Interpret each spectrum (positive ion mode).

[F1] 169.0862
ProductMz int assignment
67.055 9.4 C5H7+
79.054 32.8 C6H7+
81.070 60.6 C6H9+
93.070 10.4 C7H9+
95.086 100.0 C7H11+
105.070 22.0 C8H9+
107.086 14.1 C8H11+
109.065 45.2 C7H9O+
111.044 20.0 C6H7O2+
111.081 13.4 C7H11O+
123.081 99.0 C8H11O+
125.096 9.7
151.076 21.4 C9H11O2+
169.086 14.5 C9H13O3+ precursor
-> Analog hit: Terrein | CCCC1CC(=O)C(=O)C1=O | [M+H]+ | delta +14.0157 | +CH2. 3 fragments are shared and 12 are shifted. Formula C9H12O3, [M+H]+. Treat the relationship as a lead only. Elutes at 149 s.

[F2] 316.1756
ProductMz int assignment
86.097 17.7 C5H12N+
97.029 6.7 C5H5O2+
154.123 60.1 C9H16NO+
157.134 12.5
166.123 50.7 C10H16NO+
167.126 6.4
196.134 100.0 C11H18NO2+
197.137 13.6
220.133 41.8 C13H18NO2+
250.144 13.0 C14H20NO3+
262.144 16.4 C15H20NO3+
280.155 15.1 C15H22NO4+
298.165 8.5 C15H24NO5+
316.176 17.5 C15H26NO6+ precursor
-> C15H26NO6+; most likely C15H25NO6 as [M+H]+. No structure assigned. Elutes at 155 s.

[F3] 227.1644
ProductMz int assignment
71.049 15.6 C4H7O+
109.101 16.1 C8H13+
119.086 16.0 C9H11+
121.101 100.0 C9H13+
123.081 36.5 C8H11O+
133.102 46.9 C10H13+
151.112 38.3 C10H15O+
163.112 23.9 C11H15O+
173.133 11.7 C13H17+
181.123 13.8 C11H17O2+
191.107 23.1
194.118 19.8
209.154 17.6 C13H21O2+
211.133 12.8 C12H19O3+
-> Ion formula C13H23O3+; adduct and structure open. Elutes at 158 s.

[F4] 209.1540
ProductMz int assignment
69.070 11.3 C5H9+
91.054 9.8 C7H7+
93.070 16.2 C7H9+
105.070 11.2 C8H9+
121.101 18.5 C9H13+
123.081 12.5 C8H11O+
125.096 20.7 C8H13O+
131.086 10.7 C10H11+
133.102 100.0 C10H13+
147.117 23.3 C11H15+
151.112 75.8 C10H15O+
155.070 18.3
175.112 12.2 C12H15O+
193.123 30.7 C12H17O2+
-> Ion formula C13H21O2+; adduct and structure open. Elutes at 158 s.

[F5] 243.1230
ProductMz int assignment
119.086 71.8 C9H11+
120.089 7.1
133.102 17.5 C10H13+
137.096 20.0 C9H13O+
147.081 9.2 C10H11O+
149.096 10.0 C10H13O+
161.096 37.5 C11H13O+
165.091 64.0 C10H13O2+
167.107 9.6 C10H15O2+
179.107 100.0 C11H15O2+
180.110 11.6
189.091 18.8 C12H13O2+
207.102 19.8 C12H15O3+
225.112 14.3 C12H17O4+
-> Ion formula C12H19O5+; adduct and structure open. Elutes at 161 s.

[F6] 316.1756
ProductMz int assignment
97.029 9.7 C5H5O2+
99.044 4.0
154.123 28.1 C9H16NO+
166.123 100.0 C10H16NO+
167.126 11.2
250.144 43.9 C14H20NO3+
251.147 6.1
262.144 72.1 C15H20NO3+
263.148 11.6
265.144 7.8
280.155 59.1 C15H22NO4+
281.158 9.9
298.165 59.0 C15H24NO5+
299.168 11.2
-> C15H26NO6+; most likely C15H25NO6 as [M+H]+. No structure assigned. Elutes at 166 s.
Chance of each structure for C15H25NO6 [M+H]+: O=C(CN1CC2(CCCCC2)CC1=O)C(O)C(O)C(O)CO (in silico) 0.15; not listed 0.85

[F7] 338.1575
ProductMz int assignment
86.060 0.6 C4H8NO+
124.076 0.9 C7H10NO+
164.071 0.5 C9H10NO2+
176.105 0.6 C9H15NNaO+
185.042 2.2 C6H10NaO5+
196.097 1.1 C10H14NO3+
214.108 1.7 C10H16NO4+
248.126 10.2 C12H19NNaO3+
249.129 1.3
260.126 0.6 C13H19NNaO3+
278.137 1.9 C13H21NNaO4+
302.136 2.3
320.147 1.8 C15H23NNaO5+
338.158 100.0 C15H25NNaO6+ precursor
-> C15H25NNaO6+; most likely C15H25NO6 as [M+Na]+. No structure assigned. Elutes at 167 s.

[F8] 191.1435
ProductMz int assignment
105.070 36.5 C8H9+
105.963 24.1
107.086 20.4 C8H11+
107.960 24.8
109.101 24.2 C8H13+
121.101 23.2 C9H13+
128.020 67.3
131.086 44.5 C10H11+
133.065 49.9 C9H9O+
133.102 100.0 C10H13+
135.081 68.9 C9H11O+
149.133 28.5 C11H17+
173.133 59.2 C13H17+
191.143 89.7 C13H19O+ precursor
-> Ion formula C13H19O+; adduct and structure open. Elutes at 173 s.

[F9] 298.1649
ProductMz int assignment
70.066 5.6 C4H8N+
97.029 11.7 C5H5O2+
99.044 5.1 C5H7O2+
109.065 4.0 C7H9O+
154.123 28.3 C9H16NO+
166.123 100.0 C10H16NO+
167.126 10.4
250.144 34.4 C14H20NO3+
251.147 8.7
262.144 85.4 C15H20NO3+
263.148 16.4
280.155 53.2 C15H22NO4+
281.158 11.2
298.165 32.5 C15H24NO5+ precursor
-> Ion formula C15H24NO5+; adduct and structure open. Elutes at 174 s.

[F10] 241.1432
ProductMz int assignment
95.086 38.6 C7H11+
97.065 36.9 C6H9O+
99.044 67.4 C5H7O2+
109.065 30.3 C7H9O+
123.081 43.6 C8H11O+
124.076 58.6
161.096 38.5 C11H13O+
164.107 55.0
165.091 29.5 C10H13O2+
183.102 32.5 C10H15O3+
189.091 33.4 C12H13O2+
192.102 71.6
207.102 100.0 C12H15O3+
225.112 52.7 C12H17O4+
-> Ion formula C13H21O4+; adduct and structure open. Elutes at 175 s.

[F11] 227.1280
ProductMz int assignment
71.049 16.3 C4H7O+
90.977 19.6
97.101 27.6 C7H13+
99.044 20.3 C5H7O2+
99.081 16.5 C6H11O+
107.086 23.5 C8H11+
109.101 100.0 C8H13+
123.081 43.9 C8H11O+
125.096 62.3 C8H13O+
127.112 34.4 C8H15O+
151.112 41.8 C10H15O+
189.113 16.5 C9H17O4+
209.154 31.0
227.128 83.9 C12H19O4+ precursor
-> Ion formula C12H19O4+; adduct and structure open. Elutes at 177 s.

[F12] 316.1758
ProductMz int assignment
71.049 7.8 C4H7O+
99.044 41.9 C5H7O2+
154.123 18.3 C9H16NO+
166.123 58.8 C10H16NO+
181.024 7.9
183.102 9.0 C10H15O3+
250.144 27.0 C14H20NO3+
262.144 100.0 C15H20NO3+
263.147 17.2
280.155 41.7 C15H22NO4+
281.158 8.7
283.154 17.4
298.165 76.2 C15H24NO5+
299.169 13.5
-> Ion formula C15H26NO6+; adduct and structure open. Elutes at 180 s.

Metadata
Species: Homo sapiens
Instrument: Q Exactive
Study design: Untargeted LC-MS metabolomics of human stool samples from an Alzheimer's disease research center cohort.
This injection: material: stool
Dataset: U19 Stanford ADRC Samples
Keywords: metabolomics, stool samples
